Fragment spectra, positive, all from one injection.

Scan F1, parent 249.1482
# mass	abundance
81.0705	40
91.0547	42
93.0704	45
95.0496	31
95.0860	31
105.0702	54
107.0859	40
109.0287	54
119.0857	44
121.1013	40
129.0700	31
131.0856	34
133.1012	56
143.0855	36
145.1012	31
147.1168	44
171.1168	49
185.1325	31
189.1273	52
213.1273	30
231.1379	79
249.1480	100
Composition C15H21O3+; not identified further. Elutes at 7.1 min.
Assigned peaks: m/z 249.1480 C15H21O3+ precursor | m/z 231.1379 C15H19O2+ loss of H2O | m/z 213.1273 C15H17O+ loss of 2 H2O | m/z 189.1273 C13H17O+ loss of C2H4O2 | m/z 185.1325 C14H17+ loss of CH2O2 + H2O | m/z 171.1168 C13H15+ loss of C2H6O3 | m/z 143.0855 C11H11+ | m/z 129.0700 C10H9+ | m/z 119.0857 C9H11+ | m/z 109.0287 C6H5O2+ | m/z 107.0859 C8H11+ | m/z 105.0702 C8H9+ | m/z 95.0860 C7H11+ | m/z 95.0496 C6H7O+ | m/z 93.0704 C7H9+ | m/z 91.0547 C7H7+ | m/z 81.0705 C6H9+

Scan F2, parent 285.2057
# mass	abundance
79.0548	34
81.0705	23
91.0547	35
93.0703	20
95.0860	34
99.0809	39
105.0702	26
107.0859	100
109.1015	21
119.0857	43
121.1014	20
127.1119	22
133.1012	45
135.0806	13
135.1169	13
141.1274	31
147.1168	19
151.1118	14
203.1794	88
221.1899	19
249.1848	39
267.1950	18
Likely formula C16H28O4 ([M+H]+, ion C16H29O4+). Elutes at 7.1 min.
Assigned peaks: m/z 267.1950 C16H27O3+ loss of H2O | m/z 249.1848 C16H25O2+ loss of 2 H2O | m/z 221.1899 C15H25O+ loss of CH2O2 + H2O | m/z 203.1794 C15H23+ loss of CH6O4 | m/z 151.1118 C10H15O+ | m/z 141.1274 C9H17O+ | m/z 135.1169 C10H15+ | m/z 135.0806 C9H11O+ | m/z 127.1119 C8H15O+ | m/z 119.0857 C9H11+ | m/z 109.1015 C8H13+ | m/z 107.0859 C8H11+ | m/z 105.0702 C8H9+ | m/z 99.0809 C6H11O+ | m/z 95.0860 C7H11+ | m/z 93.0703 C7H9+ | m/z 91.0547 C7H7+ | m/z 81.0705 C6H9+ | m/z 79.0548 C6H7+

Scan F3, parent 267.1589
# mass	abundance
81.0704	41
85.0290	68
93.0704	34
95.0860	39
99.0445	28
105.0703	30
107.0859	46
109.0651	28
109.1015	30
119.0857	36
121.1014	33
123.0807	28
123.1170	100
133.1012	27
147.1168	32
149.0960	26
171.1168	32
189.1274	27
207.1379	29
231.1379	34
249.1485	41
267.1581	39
Composition C15H23O4+; not identified further. Elutes at 7.1 min.
Assigned peaks: m/z 267.1581 C15H23O4+ precursor | m/z 249.1485 C15H21O3+ loss of H2O | m/z 231.1379 C15H19O2+ loss of 2 H2O | m/z 207.1379 C13H19O2+ loss of C2H4O2 | m/z 189.1274 C13H17O+ loss of C2H6O3 | m/z 171.1168 C13H15+ loss of C2H8O4 | m/z 149.0960 C10H13O+ | m/z 123.1170 C9H15+ | m/z 119.0857 C9H11+ | m/z 109.1015 C8H13+ | m/z 109.0651 C7H9O+ | m/z 107.0859 C8H11+ | m/z 105.0703 C8H9+ | m/z 99.0445 C5H7O2+ | m/z 95.0860 C7H11+ | m/z 93.0704 C7H9+ | m/z 85.0290 C4H5O2+ | m/z 81.0704 C6H9+

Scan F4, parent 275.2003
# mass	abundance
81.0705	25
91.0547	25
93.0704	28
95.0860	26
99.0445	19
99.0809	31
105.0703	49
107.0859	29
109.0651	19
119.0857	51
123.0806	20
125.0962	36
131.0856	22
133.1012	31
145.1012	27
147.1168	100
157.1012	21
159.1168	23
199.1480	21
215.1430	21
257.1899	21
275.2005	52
Composition C18H27O2+; not identified further. Elutes at 7.1 min.
Assigned peaks: m/z 275.2005 C18H27O2+ precursor | m/z 257.1899 C18H25O+ loss of H2O | m/z 215.1430 C15H19O+ loss of C3H8O | m/z 199.1480 C15H19+ loss of C3H8O2 | m/z 159.1168 C12H15+ | m/z 157.1012 C12H13+ | m/z 125.0962 C8H13O+ | m/z 119.0857 C9H11+ | m/z 109.0651 C7H9O+ | m/z 107.0859 C8H11+ | m/z 105.0703 C8H9+ | m/z 99.0809 C6H11O+ | m/z 99.0445 C5H7O2+ | m/z 95.0860 C7H11+ | m/z 93.0704 C7H9+ | m/z 91.0547 C7H7+ | m/z 81.0705 C6H9+

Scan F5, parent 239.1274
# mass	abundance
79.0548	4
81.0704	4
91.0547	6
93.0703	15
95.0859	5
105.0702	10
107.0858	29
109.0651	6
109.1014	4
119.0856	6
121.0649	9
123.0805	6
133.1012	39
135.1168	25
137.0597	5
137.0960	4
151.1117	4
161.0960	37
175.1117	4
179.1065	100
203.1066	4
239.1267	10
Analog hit: Loliolide | CC1(C)CC(O)CC2(C)OC(=O)C=C12 | [M+H]+ | delta +42.0106 | +C2H2O. Formula C13H18O4, [M+H]+. Probably an acetyl group added; the site is not known. The scaffold is a hypothesis. Elutes at 7.1 min.
Assigned peaks: m/z 239.1267 C13H19O4+ precursor | m/z 203.1066 C13H15O2+ loss of 2 H2O | m/z 179.1065 C11H15O2+ loss of C2H4O2 | m/z 175.1117 C12H15O+ loss of CH2O2 + H2O | m/z 161.0960 C11H13O+ loss of C2H6O3 | m/z 151.1117 C10H15O+ loss of C3H4O3 | m/z 137.0960 C9H13O+ | m/z 137.0597 C8H9O2+ | m/z 135.1168 C10H15+ | m/z 121.0649 C8H9O+ | m/z 119.0856 C9H11+ | m/z 109.1014 C8H13+ | m/z 109.0651 C7H9O+ | m/z 107.0858 C8H11+ | m/z 105.0702 C8H9+ | m/z 95.0859 C7H11+ | m/z 93.0703 C7H9+ | m/z 91.0547 C7H7+ | m/z 81.0704 C6H9+ | m/z 79.0548 C6H7+

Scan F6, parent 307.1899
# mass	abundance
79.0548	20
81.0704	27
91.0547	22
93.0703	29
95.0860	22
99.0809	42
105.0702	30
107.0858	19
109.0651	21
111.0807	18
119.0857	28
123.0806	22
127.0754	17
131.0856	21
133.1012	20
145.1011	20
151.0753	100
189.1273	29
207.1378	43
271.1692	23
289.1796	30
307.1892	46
Level 3: related to the [M+H-H2O]+ ion of FA 18:4+1O, CCC=CCC1C(=O)C=CC1CCCCCCCC(=O)O, with +O2 (+31.9898 Da). That gives C18H27O4+. The link is tentative. Elutes at 7.1 min.
Assigned peaks: m/z 307.1892 C18H27O4+ precursor | m/z 289.1796 C18H25O3+ loss of H2O | m/z 271.1692 C18H23O2+ loss of 2 H2O | m/z 207.1378 C13H19O2+ | m/z 151.0753 C9H11O2+ | m/z 127.0754 C7H11O2+ | m/z 119.0857 C9H11+ | m/z 109.0651 C7H9O+ | m/z 107.0858 C8H11+ | m/z 105.0702 C8H9+ | m/z 95.0860 C7H11+ | m/z 93.0703 C7H9+ | m/z 91.0547 C7H7+ | m/z 81.0704 C6H9+ | m/z 79.0548 C6H7+

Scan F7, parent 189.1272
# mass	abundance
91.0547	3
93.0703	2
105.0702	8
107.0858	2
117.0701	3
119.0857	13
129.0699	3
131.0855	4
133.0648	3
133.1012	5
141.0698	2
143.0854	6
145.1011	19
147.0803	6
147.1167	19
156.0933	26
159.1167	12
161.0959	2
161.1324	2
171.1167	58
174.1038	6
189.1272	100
Composition C13H17O+; not identified further. Elutes at 7.2 min.
Assigned peaks: m/z 189.1272 C13H17O+ precursor | m/z 174.1038 C12H14O+• | m/z 171.1167 C13H15+ loss of H2O | m/z 159.1167 C12H15+ loss of CH2O | m/z 156.0933 C12H12+• | m/z 147.0803 C10H11O+ loss of C3H6 | m/z 143.0854 C11H11+ loss of C2H6O | m/z 133.0648 C9H9O+ loss of C4H8 | m/z 129.0699 C10H9+ loss of C3H8O | m/z 119.0857 C9H11+ loss of C4H6O | m/z 117.0701 C9H9+ loss of C4H8O | m/z 105.0702 C8H9+ loss of C5H8O | m/z 91.0547 C7H7+ loss of C6H10O

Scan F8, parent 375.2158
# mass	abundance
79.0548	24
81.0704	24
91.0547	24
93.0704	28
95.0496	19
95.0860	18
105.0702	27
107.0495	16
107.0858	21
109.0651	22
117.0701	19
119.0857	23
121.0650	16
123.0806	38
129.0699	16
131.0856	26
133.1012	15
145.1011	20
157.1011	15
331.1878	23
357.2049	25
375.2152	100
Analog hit: Bufarenogin | CC12CCC(O)CC1CCC1C2C(=O)C(O)C2(C)C(c3ccc(=O)oc3)CCC12O | [M+H]+ | delta -42.0106 | -C2H2O. That gives C22H30O5 ([M+H]+). Treat the relationship as a lead only. Elutes at 7.2 min.
Assigned peaks: m/z 375.2152 C22H31O5+ precursor | m/z 157.1011 C12H13+ | m/z 129.0699 C10H9+ | m/z 121.0650 C8H9O+ | m/z 119.0857 C9H11+ | m/z 117.0701 C9H9+ | m/z 109.0651 C7H9O+ | m/z 107.0858 C8H11+ | m/z 107.0495 C7H7O+ | m/z 105.0702 C8H9+ | m/z 95.0860 C7H11+ | m/z 95.0496 C6H7O+ | m/z 93.0704 C7H9+ | m/z 91.0547 C7H7+ | m/z 81.0704 C6H9+ | m/z 79.0548 C6H7+

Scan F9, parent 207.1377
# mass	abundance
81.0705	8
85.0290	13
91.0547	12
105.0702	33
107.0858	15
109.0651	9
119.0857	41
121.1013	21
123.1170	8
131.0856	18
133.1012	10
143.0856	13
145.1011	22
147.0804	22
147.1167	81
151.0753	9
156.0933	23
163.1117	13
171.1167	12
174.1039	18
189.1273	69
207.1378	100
Composition C13H19O2+; not identified further. Elutes at 7.2 min.
Assigned peaks: m/z 207.1378 C13H19O2+ precursor | m/z 189.1273 C13H17O+ loss of H2O | m/z 174.1039 C12H14O+• | m/z 171.1167 C13H15+ loss of 2 H2O | m/z 163.1117 C11H15O+ loss of C2H4O | m/z 156.0933 C12H12+• | m/z 151.0753 C9H11O2+ loss of C4H8 | m/z 147.0804 C10H11O+ loss of C3H8O | m/z 143.0856 C11H11+ loss of C2H8O2 | m/z 123.1170 C9H15+ loss of C4H4O2 | m/z 119.0857 C9H11+ loss of C4H8O2 | m/z 109.0651 C7H9O+ loss of C6H10O | m/z 107.0858 C8H11+ | m/z 105.0702 C8H9+ | m/z 91.0547 C7H7+ | m/z 85.0290 C4H5O2+ | m/z 81.0705 C6H9+

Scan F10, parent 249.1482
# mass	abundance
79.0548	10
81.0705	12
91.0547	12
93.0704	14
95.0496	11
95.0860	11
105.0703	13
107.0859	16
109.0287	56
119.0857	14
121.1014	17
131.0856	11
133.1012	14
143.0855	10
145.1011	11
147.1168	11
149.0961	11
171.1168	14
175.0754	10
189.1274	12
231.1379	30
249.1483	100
Composition C15H21O3+; not identified further. Elutes at 7.2 min.
Assigned peaks: m/z 249.1483 C15H21O3+ precursor | m/z 231.1379 C15H19O2+ loss of H2O | m/z 189.1274 C13H17O+ loss of C2H4O2 | m/z 175.0754 C11H11O2+ loss of C4H10O | m/z 171.1168 C13H15+ loss of C2H6O3 | m/z 149.0961 C10H13O+ | m/z 143.0855 C11H11+ | m/z 119.0857 C9H11+ | m/z 109.0287 C6H5O2+ | m/z 107.0859 C8H11+ | m/z 105.0703 C8H9+ | m/z 95.0860 C7H11+ | m/z 95.0496 C6H7O+ | m/z 93.0704 C7H9+ | m/z 91.0547 C7H7+ | m/z 81.0705 C6H9+ | m/z 79.0548 C6H7+

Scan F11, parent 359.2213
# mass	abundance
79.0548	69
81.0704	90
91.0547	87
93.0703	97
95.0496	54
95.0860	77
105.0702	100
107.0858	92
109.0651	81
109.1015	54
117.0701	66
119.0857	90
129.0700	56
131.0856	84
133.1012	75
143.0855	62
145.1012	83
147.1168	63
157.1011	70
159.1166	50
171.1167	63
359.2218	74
Composition C22H31O4+; not identified further. Elutes at 7.2 min.
Assigned peaks: m/z 359.2218 C22H31O4+ precursor | m/z 171.1167 C13H15+ | m/z 159.1166 C12H15+ | m/z 157.1011 C12H13+ | m/z 143.0855 C11H11+ | m/z 129.0700 C10H9+ | m/z 119.0857 C9H11+ | m/z 117.0701 C9H9+ | m/z 109.1015 C8H13+ | m/z 109.0651 C7H9O+ | m/z 107.0858 C8H11+ | m/z 105.0702 C8H9+ | m/z 95.0860 C7H11+ | m/z 95.0496 C6H7O+ | m/z 93.0703 C7H9+ | m/z 91.0547 C7H7+ | m/z 81.0704 C6H9+ | m/z 79.0548 C6H7+

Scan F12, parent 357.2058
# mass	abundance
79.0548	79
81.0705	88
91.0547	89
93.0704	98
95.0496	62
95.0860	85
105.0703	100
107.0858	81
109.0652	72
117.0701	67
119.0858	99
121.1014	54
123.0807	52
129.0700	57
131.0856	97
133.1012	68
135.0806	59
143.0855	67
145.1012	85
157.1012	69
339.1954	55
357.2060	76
Composition C22H29O4+; not identified further. Elutes at 7.2 min.
Assigned peaks: m/z 357.2060 C22H29O4+ precursor | m/z 339.1954 C22H27O3+ loss of H2O | m/z 157.1012 C12H13+ | m/z 143.0855 C11H11+ | m/z 135.0806 C9H11O+ | m/z 129.0700 C10H9+ | m/z 119.0858 C9H11+ | m/z 117.0701 C9H9+ | m/z 109.0652 C7H9O+ | m/z 107.0858 C8H11+ | m/z 105.0703 C8H9+ | m/z 95.0860 C7H11+ | m/z 95.0496 C6H7O+ | m/z 93.0704 C7H9+ | m/z 91.0547 C7H7+ | m/z 81.0705 C6H9+ | m/z 79.0548 C6H7+

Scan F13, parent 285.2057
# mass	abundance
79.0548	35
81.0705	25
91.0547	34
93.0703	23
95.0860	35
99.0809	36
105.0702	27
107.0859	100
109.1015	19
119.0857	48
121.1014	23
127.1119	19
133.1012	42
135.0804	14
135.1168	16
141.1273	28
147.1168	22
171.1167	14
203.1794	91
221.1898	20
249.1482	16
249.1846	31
Likely formula C16H28O4 ([M+H]+, ion C16H29O4+). Elutes at 7.2 min.
Assigned peaks: m/z 249.1846 C16H25O2+ loss of 2 H2O | m/z 221.1898 C15H25O+ loss of CH2O2 + H2O | m/z 203.1794 C15H23+ loss of CH6O4 | m/z 171.1167 C13H15+ | m/z 141.1273 C9H17O+ | m/z 135.1168 C10H15+ | m/z 135.0804 C9H11O+ | m/z 127.1119 C8H15O+ | m/z 119.0857 C9H11+ | m/z 109.1015 C8H13+ | m/z 107.0859 C8H11+ | m/z 105.0702 C8H9+ | m/z 99.0809 C6H11O+ | m/z 95.0860 C7H11+ | m/z 93.0703 C7H9+ | m/z 91.0547 C7H7+ | m/z 81.0705 C6H9+ | m/z 79.0548 C6H7+

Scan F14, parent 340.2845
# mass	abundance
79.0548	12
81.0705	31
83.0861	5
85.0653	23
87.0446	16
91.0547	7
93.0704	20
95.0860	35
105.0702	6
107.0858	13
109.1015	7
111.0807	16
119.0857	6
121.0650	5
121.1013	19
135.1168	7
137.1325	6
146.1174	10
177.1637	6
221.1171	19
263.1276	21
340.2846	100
Composition C20H38NO3+; not identified further. Elutes at 7.2 min.
Assigned peaks: m/z 340.2846 C20H38NO3+ precursor | m/z 177.1637 C13H21+ | m/z 146.1174 C7H16NO2+ | m/z 137.1325 C10H17+ | m/z 135.1168 C10H15+ | m/z 121.0650 C8H9O+ | m/z 119.0857 C9H11+ | m/z 111.0807 C7H11O+ | m/z 109.1015 C8H13+ | m/z 107.0858 C8H11+ | m/z 105.0702 C8H9+ | m/z 95.0860 C7H11+ | m/z 93.0704 C7H9+ | m/z 91.0547 C7H7+ | m/z 87.0446 C4H7O2+ | m/z 85.0653 C5H9O+ | m/z 83.0861 C6H11+ | m/z 81.0705 C6H9+ | m/z 79.0548 C6H7+

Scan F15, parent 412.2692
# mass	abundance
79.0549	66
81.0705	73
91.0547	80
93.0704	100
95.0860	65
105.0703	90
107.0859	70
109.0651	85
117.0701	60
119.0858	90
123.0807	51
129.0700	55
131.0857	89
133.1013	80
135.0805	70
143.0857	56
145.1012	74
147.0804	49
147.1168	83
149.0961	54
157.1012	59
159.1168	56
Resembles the [M+NH4]+ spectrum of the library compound (CC1CCC2(C)C(CC(O)C(O)C23CO3)C1(C)CCC1=CC(=O)OC1O, m/z 384.2381); the precursor differs by +C2H4. So [M+NH4]+ of C22H34O6. The link is tentative. Elutes at 7.2 min.
Assigned peaks: m/z 159.1168 C12H15+ | m/z 157.1012 C12H13+ | m/z 149.0961 C10H13O+ | m/z 147.0804 C10H11O+ | m/z 143.0857 C11H11+ | m/z 135.0805 C9H11O+ | m/z 119.0858 C9H11+ | m/z 117.0701 C9H9+ | m/z 109.0651 C7H9O+ | m/z 107.0859 C8H11+ | m/z 105.0703 C8H9+ | m/z 95.0860 C7H11+ | m/z 93.0704 C7H9+ | m/z 91.0547 C7H7+ | m/z 81.0705 C6H9+ | m/z 79.0549 C6H7+

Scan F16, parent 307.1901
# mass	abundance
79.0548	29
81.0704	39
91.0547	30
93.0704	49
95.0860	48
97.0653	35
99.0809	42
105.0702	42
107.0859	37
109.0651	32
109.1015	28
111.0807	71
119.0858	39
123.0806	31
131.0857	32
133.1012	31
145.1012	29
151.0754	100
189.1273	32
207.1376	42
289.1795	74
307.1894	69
Composition C18H27O4+; not identified further. Elutes at 7.2 min.
Assigned peaks: m/z 307.1894 C18H27O4+ precursor | m/z 289.1795 C18H25O3+ loss of H2O | m/z 207.1376 C13H19O2+ | m/z 189.1273 C13H17O+ | m/z 151.0754 C9H11O2+ | m/z 119.0858 C9H11+ | m/z 111.0807 C7H11O+ | m/z 109.1015 C8H13+ | m/z 109.0651 C7H9O+ | m/z 107.0859 C8H11+ | m/z 105.0702 C8H9+ | m/z 99.0809 C6H11O+ | m/z 97.0653 C6H9O+ | m/z 95.0860 C7H11+ | m/z 93.0704 C7H9+ | m/z 91.0547 C7H7+ | m/z 81.0704 C6H9+ | m/z 79.0548 C6H7+

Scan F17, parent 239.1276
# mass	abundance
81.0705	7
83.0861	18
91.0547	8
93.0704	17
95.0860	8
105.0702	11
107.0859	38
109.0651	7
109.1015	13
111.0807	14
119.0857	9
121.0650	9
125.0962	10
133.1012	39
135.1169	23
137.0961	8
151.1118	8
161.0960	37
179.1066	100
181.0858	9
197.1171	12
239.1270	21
Likely formula C13H18O4 ([M+H]+, ion C13H19O4+). Elutes at 7.2 min.
Candidates for C13H18O4 [M+H]+, with the chance of each: CC(=O)OC1CC(C)(C)C2=CC(=O)OC2(C)C1 (in silico): 0.17 | CC(=O)OC1CCC2(C)OC(=O)C=C2C1(C)C: 0.08 | none of these: 0.75
Assigned peaks: m/z 239.1270 C13H19O4+ precursor | m/z 197.1171 C11H17O3+ loss of C2H2O | m/z 181.0858 C10H13O3+ loss of C3H6O | m/z 179.1066 C11H15O2+ loss of C2H4O2 | m/z 161.0960 C11H13O+ loss of C2H6O3 | m/z 151.1118 C10H15O+ loss of C3H4O3 | m/z 137.0961 C9H13O+ | m/z 135.1169 C10H15+ | m/z 125.0962 C8H13O+ | m/z 121.0650 C8H9O+ | m/z 119.0857 C9H11+ | m/z 111.0807 C7H11O+ | m/z 109.1015 C8H13+ | m/z 109.0651 C7H9O+ | m/z 107.0859 C8H11+ | m/z 105.0702 C8H9+ | m/z 95.0860 C7H11+ | m/z 93.0704 C7H9+ | m/z 91.0547 C7H7+ | m/z 83.0861 C6H11+ | m/z 81.0705 C6H9+

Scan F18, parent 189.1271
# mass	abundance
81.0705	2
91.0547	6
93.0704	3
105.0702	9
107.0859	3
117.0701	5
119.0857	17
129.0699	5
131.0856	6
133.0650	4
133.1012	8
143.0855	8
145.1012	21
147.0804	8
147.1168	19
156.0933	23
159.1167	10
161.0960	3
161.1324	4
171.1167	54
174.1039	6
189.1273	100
Composition C13H17O+; not identified further. Elutes at 7.3 min.
Assigned peaks: m/z 189.1273 C13H17O+ precursor | m/z 174.1039 C12H14O+• | m/z 171.1167 C13H15+ loss of H2O | m/z 161.1324 C12H17+ loss of CO | m/z 161.0960 C11H13O+ loss of C2H4 | m/z 159.1167 C12H15+ loss of CH2O | m/z 156.0933 C12H12+• | m/z 147.0804 C10H11O+ loss of C3H6 | m/z 143.0855 C11H11+ loss of C2H6O | m/z 133.0650 C9H9O+ loss of C4H8 | m/z 129.0699 C10H9+ loss of C3H8O | m/z 119.0857 C9H11+ loss of C4H6O | m/z 117.0701 C9H9+ loss of C4H8O | m/z 107.0859 C8H11+ loss of C5H6O | m/z 105.0702 C8H9+ loss of C5H8O | m/z 93.0704 C7H9+ loss of C6H8O | m/z 91.0547 C7H7+ loss of C6H10O | m/z 81.0705 C6H9+

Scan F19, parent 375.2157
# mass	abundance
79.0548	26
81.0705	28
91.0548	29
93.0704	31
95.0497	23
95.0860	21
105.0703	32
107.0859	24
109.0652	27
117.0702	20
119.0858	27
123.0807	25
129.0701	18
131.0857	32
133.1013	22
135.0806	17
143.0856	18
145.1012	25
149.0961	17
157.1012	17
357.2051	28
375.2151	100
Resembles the [M+H]+ spectrum of Bufarenogin (CC12CCC(O)CC1CCC1C2C(=O)C(O)C2(C)C(c3ccc(=O)oc3)CCC12O, m/z 417.2272); the precursor differs by -C2H2O. Likely C22H30O5, observed as [M+H]+. The link is tentative. Elutes at 7.3 min.
Assigned peaks: m/z 375.2151 C22H31O5+ precursor | m/z 357.2051 C22H29O4+ loss of H2O | m/z 157.1012 C12H13+ | m/z 149.0961 C10H13O+ | m/z 143.0856 C11H11+ | m/z 135.0806 C9H11O+ | m/z 129.0701 C10H9+ | m/z 119.0858 C9H11+ | m/z 117.0702 C9H9+ | m/z 109.0652 C7H9O+ | m/z 107.0859 C8H11+ | m/z 105.0703 C8H9+ | m/z 95.0860 C7H11+ | m/z 95.0497 C6H7O+ | m/z 93.0704 C7H9+ | m/z 91.0548 C7H7+ | m/z 81.0705 C6H9+ | m/z 79.0548 C6H7+

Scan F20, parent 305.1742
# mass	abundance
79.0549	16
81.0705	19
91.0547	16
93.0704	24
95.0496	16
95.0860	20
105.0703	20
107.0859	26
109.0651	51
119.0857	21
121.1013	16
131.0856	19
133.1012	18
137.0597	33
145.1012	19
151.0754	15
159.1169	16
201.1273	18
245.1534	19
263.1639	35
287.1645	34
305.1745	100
Level 3: related to the [M+H-2H2O]+ ion of Dihydroartemisinin, CC1CCC2C(C)C(O)OC3OC4(C)CCC1C32OO4, with +C3H4O (+56.0262 Da). Ion formula C18H25O4+. The scaffold is a hypothesis. Elutes at 7.3 min.
Assigned peaks: m/z 305.1745 C18H25O4+ precursor | m/z 287.1645 C18H23O3+ loss of H2O | m/z 245.1534 C16H21O2+ loss of C2H4O2 | m/z 201.1273 C14H17O+ | m/z 151.0754 C9H11O2+ | m/z 137.0597 C8H9O2+ | m/z 119.0857 C9H11+ | m/z 109.0651 C7H9O+ | m/z 107.0859 C8H11+ | m/z 105.0703 C8H9+ | m/z 95.0860 C7H11+ | m/z 95.0496 C6H7O+ | m/z 93.0704 C7H9+ | m/z 91.0547 C7H7+ | m/z 81.0705 C6H9+ | m/z 79.0549 C6H7+

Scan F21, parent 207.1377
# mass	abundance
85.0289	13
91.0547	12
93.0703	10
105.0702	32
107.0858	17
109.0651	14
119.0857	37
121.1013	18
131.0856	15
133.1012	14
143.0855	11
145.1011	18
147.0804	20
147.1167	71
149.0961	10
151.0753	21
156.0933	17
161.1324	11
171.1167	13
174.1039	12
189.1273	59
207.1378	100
Composition C13H19O2+; not identified further. Elutes at 7.3 min.
Assigned peaks: m/z 207.1378 C13H19O2+ precursor | m/z 189.1273 C13H17O+ loss of H2O | m/z 174.1039 C12H14O+• | m/z 171.1167 C13H15+ loss of 2 H2O | m/z 161.1324 C12H17+ loss of CH2O2 | m/z 156.0933 C12H12+• | m/z 151.0753 C9H11O2+ loss of C4H8 | m/z 149.0961 C10H13O+ loss of C3H6O | m/z 147.0804 C10H11O+ loss of C3H8O | m/z 143.0855 C11H11+ loss of C2H8O2 | m/z 119.0857 C9H11+ loss of C4H8O2 | m/z 109.0651 C7H9O+ loss of C6H10O | m/z 107.0858 C8H11+ | m/z 105.0702 C8H9+ | m/z 93.0703 C7H9+ | m/z 91.0547 C7H7+ | m/z 85.0289 C4H5O2+

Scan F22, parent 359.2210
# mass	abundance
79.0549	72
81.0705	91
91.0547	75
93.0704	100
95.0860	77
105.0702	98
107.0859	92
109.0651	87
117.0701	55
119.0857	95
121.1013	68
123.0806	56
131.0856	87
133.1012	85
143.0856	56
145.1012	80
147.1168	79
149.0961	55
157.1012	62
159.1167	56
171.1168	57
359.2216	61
Composition C22H31O4+; not identified further. Elutes at 7.3 min.
Assigned peaks: m/z 359.2216 C22H31O4+ precursor | m/z 171.1168 C13H15+ | m/z 159.1167 C12H15+ | m/z 157.1012 C12H13+ | m/z 149.0961 C10H13O+ | m/z 143.0856 C11H11+ | m/z 119.0857 C9H11+ | m/z 117.0701 C9H9+ | m/z 109.0651 C7H9O+ | m/z 107.0859 C8H11+ | m/z 105.0702 C8H9+ | m/z 95.0860 C7H11+ | m/z 93.0704 C7H9+ | m/z 91.0547 C7H7+ | m/z 81.0705 C6H9+ | m/z 79.0549 C6H7+

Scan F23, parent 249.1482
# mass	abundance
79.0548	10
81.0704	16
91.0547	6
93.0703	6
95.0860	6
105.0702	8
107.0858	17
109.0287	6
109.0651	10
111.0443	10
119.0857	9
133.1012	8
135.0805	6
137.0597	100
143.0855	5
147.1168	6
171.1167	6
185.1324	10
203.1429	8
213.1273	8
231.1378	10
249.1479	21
Composition C15H21O3+; not identified further. Elutes at 7.3 min.
Assigned peaks: m/z 249.1479 C15H21O3+ precursor | m/z 231.1378 C15H19O2+ loss of H2O | m/z 213.1273 C15H17O+ loss of 2 H2O | m/z 203.1429 C14H19O+ loss of CH2O2 | m/z 185.1324 C14H17+ loss of CH2O2 + H2O | m/z 171.1167 C13H15+ loss of C2H6O3 | m/z 143.0855 C11H11+ | m/z 137.0597 C8H9O2+ | m/z 135.0805 C9H11O+ | m/z 119.0857 C9H11+ | m/z 111.0443 C6H7O2+ | m/z 109.0651 C7H9O+ | m/z 109.0287 C6H5O2+ | m/z 107.0858 C8H11+ | m/z 105.0702 C8H9+ | m/z 95.0860 C7H11+ | m/z 93.0703 C7H9+ | m/z 91.0547 C7H7+ | m/z 81.0704 C6H9+ | m/z 79.0548 C6H7+

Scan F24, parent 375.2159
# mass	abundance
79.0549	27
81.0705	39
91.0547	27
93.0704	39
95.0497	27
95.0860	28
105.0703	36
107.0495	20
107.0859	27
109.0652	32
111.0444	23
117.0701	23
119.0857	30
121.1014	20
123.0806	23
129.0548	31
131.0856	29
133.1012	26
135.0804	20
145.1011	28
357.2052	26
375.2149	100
Level 3: related to the [M+H]+ ion of Bufarenogin, CC12CCC(O)CC1CCC1C2C(=O)C(O)C2(C)C(c3ccc(=O)oc3)CCC12O, with -C2H2O (-42.0106 Da). Likely C22H30O5, observed as [M+H]+. The scaffold is a hypothesis. Elutes at 7.4 min.
Assigned peaks: m/z 375.2149 C22H31O5+ precursor | m/z 357.2052 C22H29O4+ loss of H2O | m/z 135.0804 C9H11O+ | m/z 119.0857 C9H11+ | m/z 117.0701 C9H9+ | m/z 109.0652 C7H9O+ | m/z 107.0859 C8H11+ | m/z 107.0495 C7H7O+ | m/z 105.0703 C8H9+ | m/z 95.0860 C7H11+ | m/z 95.0497 C6H7O+ | m/z 93.0704 C7H9+ | m/z 91.0547 C7H7+ | m/z 81.0705 C6H9+ | m/z 79.0549 C6H7+

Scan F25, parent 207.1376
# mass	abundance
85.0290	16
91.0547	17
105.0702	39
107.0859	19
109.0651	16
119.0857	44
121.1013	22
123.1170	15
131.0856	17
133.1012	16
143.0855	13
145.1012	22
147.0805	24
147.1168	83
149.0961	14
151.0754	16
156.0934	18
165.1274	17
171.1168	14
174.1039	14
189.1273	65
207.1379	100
Likely formula C13H18O2 ([M+H]+, ion C13H19O2+). Elutes at 7.4 min.
Assigned peaks: m/z 207.1379 C13H19O2+ precursor | m/z 189.1273 C13H17O+ loss of H2O | m/z 174.1039 C12H14O+• | m/z 171.1168 C13H15+ loss of 2 H2O | m/z 165.1274 C11H17O+ loss of C2H2O | m/z 156.0934 C12H12+• | m/z 151.0754 C9H11O2+ loss of C4H8 | m/z 149.0961 C10H13O+ loss of C3H6O | m/z 147.0805 C10H11O+ loss of C3H8O | m/z 143.0855 C11H11+ loss of C2H8O2 | m/z 123.1170 C9H15+ loss of C4H4O2 | m/z 119.0857 C9H11+ loss of C4H8O2 | m/z 109.0651 C7H9O+ loss of C6H10O | m/z 107.0859 C8H11+ | m/z 105.0702 C8H9+ | m/z 91.0547 C7H7+ | m/z 85.0290 C4H5O2+

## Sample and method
Source given for the study: environmental samples
Acquired on: Q Exactive
This injection: material: seawater dissolved organic matter; extract: PPL solid-phase extraction; setting: sea foam
Study: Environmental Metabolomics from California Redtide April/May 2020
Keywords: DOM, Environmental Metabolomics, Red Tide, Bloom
